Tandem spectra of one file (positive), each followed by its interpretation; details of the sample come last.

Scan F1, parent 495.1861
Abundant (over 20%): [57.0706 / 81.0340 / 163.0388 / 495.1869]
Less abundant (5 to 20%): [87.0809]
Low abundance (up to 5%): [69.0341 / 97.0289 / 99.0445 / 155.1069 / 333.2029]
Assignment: The ion is C24H31O11+. Estimated probability 0.97. RT = 5.7 min.
Peaks: 495.1869 C24H31O11+ precursor; 87.0809 C5H11O+; 81.0340 C5H5O+; 57.0706 C4H9+

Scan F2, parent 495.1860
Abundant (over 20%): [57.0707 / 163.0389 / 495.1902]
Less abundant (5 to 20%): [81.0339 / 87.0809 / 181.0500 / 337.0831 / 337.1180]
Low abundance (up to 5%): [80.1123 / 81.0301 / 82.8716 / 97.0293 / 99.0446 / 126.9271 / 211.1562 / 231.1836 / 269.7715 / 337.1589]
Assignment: The ion is C24H31O11+. Estimated probability 0.97. RT = 5.8 min.
Peaks: 495.1902 C24H31O11+ precursor; 181.0500 C9H9O4+; 99.0446 C5H7O2+; 87.0809 C5H11O+; 81.0339 C5H5O+; 57.0707 C4H9+

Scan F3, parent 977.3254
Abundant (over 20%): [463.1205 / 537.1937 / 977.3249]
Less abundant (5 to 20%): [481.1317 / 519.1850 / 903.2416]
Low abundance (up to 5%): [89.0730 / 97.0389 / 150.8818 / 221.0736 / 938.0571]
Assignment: No confident match or formula. RT = 5.5 min

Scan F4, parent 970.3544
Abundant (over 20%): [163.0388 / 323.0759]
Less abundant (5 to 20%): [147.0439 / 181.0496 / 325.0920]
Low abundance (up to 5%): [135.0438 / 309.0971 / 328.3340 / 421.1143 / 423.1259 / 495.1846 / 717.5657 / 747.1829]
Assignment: No confident match or formula. RT = 5.7 min

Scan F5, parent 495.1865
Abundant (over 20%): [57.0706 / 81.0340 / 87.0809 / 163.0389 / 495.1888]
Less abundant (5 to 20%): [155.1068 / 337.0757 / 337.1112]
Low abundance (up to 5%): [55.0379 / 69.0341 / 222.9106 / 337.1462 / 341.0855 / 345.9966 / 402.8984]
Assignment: The ion is C24H31O11+. Estimated probability 0.97. RT = 6.0 min.
Peaks: 495.1888 C24H31O11+ precursor; 337.0757 C12H17O11+ (C12H14 lost); 155.1068 C9H15O2+; 87.0809 C5H11O+; 81.0340 C5H5O+; 57.0706 C4H9+

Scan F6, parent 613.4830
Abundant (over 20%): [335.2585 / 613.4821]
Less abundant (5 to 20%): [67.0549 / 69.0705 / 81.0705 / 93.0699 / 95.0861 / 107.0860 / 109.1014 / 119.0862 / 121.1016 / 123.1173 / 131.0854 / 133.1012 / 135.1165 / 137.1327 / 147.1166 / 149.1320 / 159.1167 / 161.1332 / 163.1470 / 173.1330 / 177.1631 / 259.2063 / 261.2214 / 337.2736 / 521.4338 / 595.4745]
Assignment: The ion is C39H65O5+. Likely class: Glycerolipids. Estimated probability 1.00. RT = 6.2 min.
Peaks: 613.4821 C39H65O5+ precursor; 595.4745 C39H63O4+ (H2O lost); 521.4338 C36H57O2+ (C3H8O3 lost); 337.2736 C21H37O3+; 335.2585 C21H35O3+; 261.2214 C18H29O+; 259.2063 C18H27O+; 177.1631 C13H21+; 173.1330 C13H17+; 161.1332 C12H17+; 159.1167 C12H15+; 149.1320 C11H17+; 147.1166 C11H15+; 137.1327 C10H17+; 135.1165 C10H15+; 133.1012 C10H13+; 131.0854 C10H11+; 123.1173 C9H15+; 121.1016 C9H13+; 119.0862 C9H11+; 109.1014 C8H13+; 107.0860 C8H11+; 95.0861 C7H11+; 93.0699 C7H9+; 81.0705 C6H9+; 69.0705 C5H9+; 67.0549 C5H7+

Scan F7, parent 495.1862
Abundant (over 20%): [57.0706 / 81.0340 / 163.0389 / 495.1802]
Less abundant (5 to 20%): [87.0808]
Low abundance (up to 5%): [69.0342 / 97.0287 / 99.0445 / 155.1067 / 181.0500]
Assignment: The ion is C24H31O11+. Estimated probability 0.97. RT = 5.8 min.
Peaks: 155.1067 C9H15O2+; 99.0445 C5H7O2+; 87.0808 C5H11O+; 81.0340 C5H5O+; 57.0706 C4H9+

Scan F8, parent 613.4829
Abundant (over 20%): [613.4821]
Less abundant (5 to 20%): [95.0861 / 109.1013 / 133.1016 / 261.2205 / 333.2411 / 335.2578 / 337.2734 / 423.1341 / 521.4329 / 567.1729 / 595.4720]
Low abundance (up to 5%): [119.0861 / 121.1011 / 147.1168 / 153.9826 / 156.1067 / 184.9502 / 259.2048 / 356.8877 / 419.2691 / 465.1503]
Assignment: Ion C39H65O5+, likely [M+H]+ of C39H64O5; structure open. Estimated probability 0.93. RT = 6.0 min.
Peaks: 613.4821 C39H65O5+ precursor; 595.4720 C39H63O4+ (H2O lost); 337.2734 C21H37O3+; 335.2578 C21H35O3+; 333.2411 C21H33O3+; 261.2205 C18H29O+; 259.2048 C18H27O+; 147.1168 C11H15+; 133.1016 C10H13+; 121.1011 C9H13+; 119.0861 C9H11+; 109.1013 C8H13+; 95.0861 C7H11+

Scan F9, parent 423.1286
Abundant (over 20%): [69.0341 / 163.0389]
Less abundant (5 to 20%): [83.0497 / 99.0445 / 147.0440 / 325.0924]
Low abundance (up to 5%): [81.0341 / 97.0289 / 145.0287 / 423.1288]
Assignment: The ion is C20H23O10+. Estimated probability 0.97. RT = 6.1 min.
Peaks: 423.1288 C20H23O10+ precursor; 325.0924 C15H17O8+ (C5H6O2 lost); 147.0440 C9H7O2+; 99.0445 C5H7O2+; 83.0497 C5H7O+; 81.0341 C5H5O+; 69.0341 C4H5O+

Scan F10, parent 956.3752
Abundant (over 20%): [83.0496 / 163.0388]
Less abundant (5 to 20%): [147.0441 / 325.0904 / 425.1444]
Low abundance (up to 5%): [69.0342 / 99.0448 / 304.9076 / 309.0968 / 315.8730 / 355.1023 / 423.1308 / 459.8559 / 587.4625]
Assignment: No confident match or formula. RT = 5.7 min

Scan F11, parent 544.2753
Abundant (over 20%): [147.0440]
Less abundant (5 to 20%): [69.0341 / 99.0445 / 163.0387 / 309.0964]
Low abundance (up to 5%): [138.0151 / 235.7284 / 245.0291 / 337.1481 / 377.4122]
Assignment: Ion C26H42NO11+, likely [M+NH4]+ of C26H38O11; structure open. Estimated probability 0.96. RT = 5.6 min.
Peaks: 309.0964 C15H17O7+; 147.0440 C9H7O2+; 99.0445 C5H7O2+; 69.0341 C4H5O+

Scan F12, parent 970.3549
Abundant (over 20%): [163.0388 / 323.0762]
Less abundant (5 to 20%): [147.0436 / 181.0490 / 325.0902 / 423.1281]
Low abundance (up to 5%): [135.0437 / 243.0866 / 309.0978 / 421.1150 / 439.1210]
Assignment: Unknown. RT = 5.6 min

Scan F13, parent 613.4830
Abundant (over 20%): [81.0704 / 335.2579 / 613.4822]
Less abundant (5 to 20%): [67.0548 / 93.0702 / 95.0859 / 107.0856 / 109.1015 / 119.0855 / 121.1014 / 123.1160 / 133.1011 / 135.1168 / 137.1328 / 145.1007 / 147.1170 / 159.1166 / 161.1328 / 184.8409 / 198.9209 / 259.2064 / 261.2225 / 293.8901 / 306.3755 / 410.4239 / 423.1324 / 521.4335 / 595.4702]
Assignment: The ion is C39H65O5+. Likely class: Glycerolipids. Estimated probability 1.00. RT = 6.1 min.
Peaks: 613.4822 C39H65O5+ precursor; 595.4702 C39H63O4+ (H2O lost); 521.4335 C36H57O2+ (C3H8O3 lost); 335.2579 C21H35O3+; 261.2225 C18H29O+; 259.2064 C18H27O+; 161.1328 C12H17+; 159.1166 C12H15+; 147.1170 C11H15+; 145.1007 C11H13+; 137.1328 C10H17+; 135.1168 C10H15+; 133.1011 C10H13+; 123.1160 C9H15+; 121.1014 C9H13+; 119.0855 C9H11+; 109.1015 C8H13+; 107.0856 C8H11+; 95.0859 C7H11+; 93.0702 C7H9+; 81.0704 C6H9+; 67.0548 C5H7+

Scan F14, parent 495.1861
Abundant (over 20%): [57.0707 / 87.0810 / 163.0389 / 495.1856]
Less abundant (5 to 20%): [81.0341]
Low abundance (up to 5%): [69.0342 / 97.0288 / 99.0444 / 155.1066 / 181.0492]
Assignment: The ion is C24H31O11+. Estimated probability 0.97. RT = 5.7 min.
Peaks: 495.1856 C24H31O11+ precursor; 99.0444 C5H7O2+; 87.0810 C5H11O+; 81.0341 C5H5O+; 57.0707 C4H9+

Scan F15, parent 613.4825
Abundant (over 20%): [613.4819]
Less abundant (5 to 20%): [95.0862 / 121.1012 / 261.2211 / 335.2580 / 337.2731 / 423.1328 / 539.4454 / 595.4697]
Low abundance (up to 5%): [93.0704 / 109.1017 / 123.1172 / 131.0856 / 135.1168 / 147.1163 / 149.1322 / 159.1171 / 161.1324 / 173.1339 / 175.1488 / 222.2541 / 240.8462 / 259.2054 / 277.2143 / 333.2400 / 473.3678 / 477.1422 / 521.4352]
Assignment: The ion is C39H65O5+. Likely class: Glycerolipids. Estimated probability 1.00. RT = 6.1 min.
Peaks: 613.4819 C39H65O5+ precursor; 595.4697 C39H63O4+ (H2O lost); 539.4454 C36H59O3+ (C3H6O2 lost); 521.4352 C36H57O2+ (C3H8O3 lost); 337.2731 C21H37O3+; 335.2580 C21H35O3+; 261.2211 C18H29O+; 259.2054 C18H27O+; 175.1488 C13H19+; 161.1324 C12H17+; 159.1171 C12H15+; 149.1322 C11H17+; 147.1163 C11H15+; 135.1168 C10H15+; 131.0856 C10H11+; 123.1172 C9H15+; 121.1012 C9H13+; 109.1017 C8H13+; 95.0862 C7H11+; 93.0704 C7H9+

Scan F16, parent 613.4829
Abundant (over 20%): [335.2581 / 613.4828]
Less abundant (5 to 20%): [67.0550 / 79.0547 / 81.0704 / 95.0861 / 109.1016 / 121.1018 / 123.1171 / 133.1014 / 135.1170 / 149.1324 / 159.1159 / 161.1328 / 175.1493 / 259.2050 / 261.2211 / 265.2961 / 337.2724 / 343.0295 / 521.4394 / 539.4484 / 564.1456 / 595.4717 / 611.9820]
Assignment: The ion is C39H65O5+. Likely class: Glycerolipids. Estimated probability 1.00. RT = 6.1 min.
Peaks: 613.4828 C39H65O5+ precursor; 595.4717 C39H63O4+ (H2O lost); 539.4484 C36H59O3+ (C3H6O2 lost); 337.2724 C21H37O3+; 335.2581 C21H35O3+; 261.2211 C18H29O+; 259.2050 C18H27O+; 175.1493 C13H19+; 161.1328 C12H17+; 149.1324 C11H17+; 135.1170 C10H15+; 133.1014 C10H13+; 123.1171 C9H15+; 121.1018 C9H13+; 109.1016 C8H13+; 95.0861 C7H11+; 81.0704 C6H9+; 79.0547 C6H7+; 67.0550 C5H7+

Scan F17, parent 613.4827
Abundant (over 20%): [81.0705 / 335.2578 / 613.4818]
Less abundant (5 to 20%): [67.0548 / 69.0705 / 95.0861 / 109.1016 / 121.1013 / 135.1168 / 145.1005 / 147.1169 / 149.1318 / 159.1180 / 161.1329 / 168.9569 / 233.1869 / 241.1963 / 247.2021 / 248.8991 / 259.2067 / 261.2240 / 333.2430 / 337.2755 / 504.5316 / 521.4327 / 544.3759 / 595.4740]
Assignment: The ion is C39H65O5+. Likely class: Glycerolipids. Estimated probability 1.00. RT = 6.1 min.
Peaks: 613.4818 C39H65O5+ precursor; 595.4740 C39H63O4+ (H2O lost); 337.2755 C21H37O3+; 335.2578 C21H35O3+; 333.2430 C21H33O3+; 259.2067 C18H27O+; 241.1963 C18H25+; 161.1329 C12H17+; 149.1318 C11H17+; 147.1169 C11H15+; 145.1005 C11H13+; 135.1168 C10H15+; 121.1013 C9H13+; 109.1016 C8H13+; 95.0861 C7H11+; 81.0705 C6H9+; 69.0705 C5H9+; 67.0548 C5H7+

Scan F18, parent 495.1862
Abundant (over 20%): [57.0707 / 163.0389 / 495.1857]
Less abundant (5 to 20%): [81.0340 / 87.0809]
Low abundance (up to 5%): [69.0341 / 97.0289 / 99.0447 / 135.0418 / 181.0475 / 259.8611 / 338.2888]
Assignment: The ion is C24H31O11+. Estimated probability 0.97. RT = 5.7 min.
Peaks: 495.1857 C24H31O11+ precursor; 99.0447 C5H7O2+; 97.0289 C5H5O2+; 87.0809 C5H11O+; 81.0340 C5H5O+; 57.0707 C4H9+

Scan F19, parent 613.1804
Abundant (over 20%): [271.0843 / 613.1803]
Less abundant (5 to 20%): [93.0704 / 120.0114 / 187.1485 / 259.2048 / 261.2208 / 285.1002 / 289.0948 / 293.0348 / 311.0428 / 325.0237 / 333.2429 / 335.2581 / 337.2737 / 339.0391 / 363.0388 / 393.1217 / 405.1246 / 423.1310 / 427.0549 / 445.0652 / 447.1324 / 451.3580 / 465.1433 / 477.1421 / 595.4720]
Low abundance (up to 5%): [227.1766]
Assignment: No annotation. RT = 6.0 min

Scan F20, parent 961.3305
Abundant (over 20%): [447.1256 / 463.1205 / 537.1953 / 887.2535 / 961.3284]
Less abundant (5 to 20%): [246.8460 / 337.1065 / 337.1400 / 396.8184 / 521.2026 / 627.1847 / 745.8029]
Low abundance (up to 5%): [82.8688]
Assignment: No confident match or formula. RT = 5.6 min

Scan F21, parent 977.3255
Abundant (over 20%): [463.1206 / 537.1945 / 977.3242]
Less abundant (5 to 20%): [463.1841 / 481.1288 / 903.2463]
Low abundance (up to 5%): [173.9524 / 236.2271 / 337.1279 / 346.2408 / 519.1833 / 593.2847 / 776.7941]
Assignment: Unassigned. RT = 5.6 min

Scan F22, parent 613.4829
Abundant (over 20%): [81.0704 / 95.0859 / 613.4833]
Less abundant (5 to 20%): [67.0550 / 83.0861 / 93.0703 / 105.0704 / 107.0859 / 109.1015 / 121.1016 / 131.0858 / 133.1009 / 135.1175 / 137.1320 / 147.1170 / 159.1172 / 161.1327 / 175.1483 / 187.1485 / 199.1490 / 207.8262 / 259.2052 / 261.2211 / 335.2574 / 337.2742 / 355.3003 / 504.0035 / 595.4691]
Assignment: The ion is C39H65O5+. Estimated probability 0.97. RT = 6.2 min.
Peaks: 613.4833 C39H65O5+ precursor; 355.3003 C25H39O+; 337.2742 C21H37O3+; 335.2574 C21H35O3+; 261.2211 C18H29O+; 259.2052 C18H27O+; 199.1490 C15H19+; 187.1485 C14H19+; 175.1483 C13H19+; 161.1327 C12H17+; 159.1172 C12H15+; 147.1170 C11H15+; 137.1320 C10H17+; 135.1175 C10H15+; 133.1009 C10H13+; 131.0858 C10H11+; 121.1016 C9H13+; 109.1015 C8H13+; 107.0859 C8H11+; 105.0704 C8H9+; 95.0859 C7H11+; 93.0703 C7H9+; 83.0861 C6H11+; 81.0704 C6H9+; 67.0550 C5H7+

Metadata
Species: Dicksonia antarctica
MS platform: Orbitrap Fusion
Material: leaf
Setting: botanical garden, adult live plants
Data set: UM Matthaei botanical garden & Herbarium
